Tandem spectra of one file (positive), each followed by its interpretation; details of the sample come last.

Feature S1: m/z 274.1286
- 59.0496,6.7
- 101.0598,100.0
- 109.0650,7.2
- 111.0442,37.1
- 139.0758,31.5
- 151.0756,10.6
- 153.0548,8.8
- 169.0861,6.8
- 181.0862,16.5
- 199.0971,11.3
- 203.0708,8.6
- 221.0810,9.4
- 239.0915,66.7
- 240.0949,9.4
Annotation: The ion is C12H20NO6+. Estimated probability 0.99. tR 134 s.

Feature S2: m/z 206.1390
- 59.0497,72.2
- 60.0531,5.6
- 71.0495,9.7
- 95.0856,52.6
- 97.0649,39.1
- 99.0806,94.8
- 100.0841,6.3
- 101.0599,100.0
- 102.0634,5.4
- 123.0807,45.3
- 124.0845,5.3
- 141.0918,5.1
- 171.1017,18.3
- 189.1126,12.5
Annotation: Ion C9H20NO4+, likely [M+NH4]+ of C9H16O4; structure open. Estimated probability 0.96. tR 132 s.

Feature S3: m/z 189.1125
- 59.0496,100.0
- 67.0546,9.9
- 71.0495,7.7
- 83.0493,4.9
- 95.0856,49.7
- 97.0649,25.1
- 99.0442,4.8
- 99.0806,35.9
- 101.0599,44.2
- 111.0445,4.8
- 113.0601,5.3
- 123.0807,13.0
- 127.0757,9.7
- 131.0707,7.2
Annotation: The ion is C9H17O4+. Estimated probability 0.99. tR 131 s.

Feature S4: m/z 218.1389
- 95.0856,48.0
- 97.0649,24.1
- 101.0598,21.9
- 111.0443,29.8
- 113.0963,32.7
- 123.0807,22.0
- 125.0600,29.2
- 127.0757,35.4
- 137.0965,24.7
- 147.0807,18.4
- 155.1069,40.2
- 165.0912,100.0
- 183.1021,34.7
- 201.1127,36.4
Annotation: The ion is C10H20NO4+. Estimated probability 1.00. tR 133 s.

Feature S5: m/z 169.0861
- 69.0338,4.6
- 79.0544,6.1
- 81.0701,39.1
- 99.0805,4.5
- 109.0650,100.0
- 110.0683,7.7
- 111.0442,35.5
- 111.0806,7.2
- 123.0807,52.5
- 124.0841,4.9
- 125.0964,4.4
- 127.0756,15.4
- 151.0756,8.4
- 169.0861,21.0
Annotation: Assigned ions: 111.0442 C6H7O2+, 109.0650 C7H9O+, 81.0701 C6H9+. The ion is C9H13O3+. Estimated probability 1.00. tR 133 s.

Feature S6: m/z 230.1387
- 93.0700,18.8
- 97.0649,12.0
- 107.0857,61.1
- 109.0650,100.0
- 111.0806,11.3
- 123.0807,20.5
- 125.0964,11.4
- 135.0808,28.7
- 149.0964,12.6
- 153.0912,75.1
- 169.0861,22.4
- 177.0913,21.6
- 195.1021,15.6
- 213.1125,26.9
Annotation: Main product ions: 153.0912 C9H13O2+, 135.0808 C9H11O+, 109.0650 C7H9O+, 107.0857 C8H11+. The ion is C11H20NO4+. Estimated probability 1.00. tR 136 s.

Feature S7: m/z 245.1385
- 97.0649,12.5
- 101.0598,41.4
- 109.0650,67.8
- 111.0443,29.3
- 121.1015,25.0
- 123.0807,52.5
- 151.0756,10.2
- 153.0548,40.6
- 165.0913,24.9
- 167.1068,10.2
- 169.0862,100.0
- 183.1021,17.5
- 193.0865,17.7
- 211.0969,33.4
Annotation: Fragment formulas: 211.0969 C11H15O4+, 169.0862 C9H13O3+, 109.0650 C7H9O+, 101.0598 C5H9O2+. Ion C12H21O5+, likely [M+H]+ of C12H20O5; structure open. Estimated probability 0.90. tR 133 s.

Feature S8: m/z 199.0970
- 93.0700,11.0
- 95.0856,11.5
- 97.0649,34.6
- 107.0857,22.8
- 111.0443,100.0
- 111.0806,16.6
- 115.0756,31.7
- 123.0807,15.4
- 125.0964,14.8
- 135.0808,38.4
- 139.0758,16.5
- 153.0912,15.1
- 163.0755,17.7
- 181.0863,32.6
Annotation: Fragment formulas: 181.0863 C10H13O3+, 135.0808 C9H11O+, 115.0756 C6H11O2+, 111.0443 C6H7O2+, 107.0857 C8H11+, 97.0649 C6H9O+. The ion is C10H15O4+. Estimated probability 0.99. tR 134 s.

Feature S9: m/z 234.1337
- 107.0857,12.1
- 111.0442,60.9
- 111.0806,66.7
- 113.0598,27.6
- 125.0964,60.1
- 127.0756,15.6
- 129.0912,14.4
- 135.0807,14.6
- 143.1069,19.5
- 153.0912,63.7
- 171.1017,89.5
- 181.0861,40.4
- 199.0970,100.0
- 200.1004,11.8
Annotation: Fragments: 199.0970 C10H15O4+, 171.1017 C9H15O3+, 153.0912 C9H13O2+, 111.0806 C7H11O+. The ion is C10H20NO5+. Estimated probability 1.00. tR 133 s.

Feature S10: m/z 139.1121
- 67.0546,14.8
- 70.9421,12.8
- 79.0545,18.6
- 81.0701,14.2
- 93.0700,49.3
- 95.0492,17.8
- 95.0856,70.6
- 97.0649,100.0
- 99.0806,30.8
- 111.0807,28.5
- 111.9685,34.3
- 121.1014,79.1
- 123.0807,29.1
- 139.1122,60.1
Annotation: The ion is C9H15O+. Estimated probability 1.00. tR 130 s.

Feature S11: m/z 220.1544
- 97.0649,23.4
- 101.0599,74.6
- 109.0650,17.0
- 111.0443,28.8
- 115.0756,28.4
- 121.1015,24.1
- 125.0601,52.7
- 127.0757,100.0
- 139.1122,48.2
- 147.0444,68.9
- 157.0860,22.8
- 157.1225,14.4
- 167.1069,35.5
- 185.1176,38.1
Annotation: Peaks explained: 185.1176 C10H17O3+, 167.1069 C10H15O2+, 139.1122 C9H15O+, 127.0757 C7H11O2+, 125.0601 C7H9O2+, 101.0599 C5H9O2+. Ion C10H22NO4+, likely [M+NH4]+ of C10H18O4; structure open. Estimated probability 0.99. tR 132 s.

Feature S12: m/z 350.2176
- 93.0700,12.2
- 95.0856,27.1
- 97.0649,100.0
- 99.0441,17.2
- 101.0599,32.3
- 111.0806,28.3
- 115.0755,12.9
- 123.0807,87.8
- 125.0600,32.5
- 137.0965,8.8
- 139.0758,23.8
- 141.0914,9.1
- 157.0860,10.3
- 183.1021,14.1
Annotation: Ion C16H32NO7+, likely [M+NH4]+ of C16H28O7; structure open. Estimated probability 0.97. tR 134 s.

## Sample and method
Sample origin: Mus musculus
Acquired on: Q Exactive
Treatment: mono-colonized with Prevotella copri
Material: feces
Data set: Mono-Colonized GF Reporter Mice
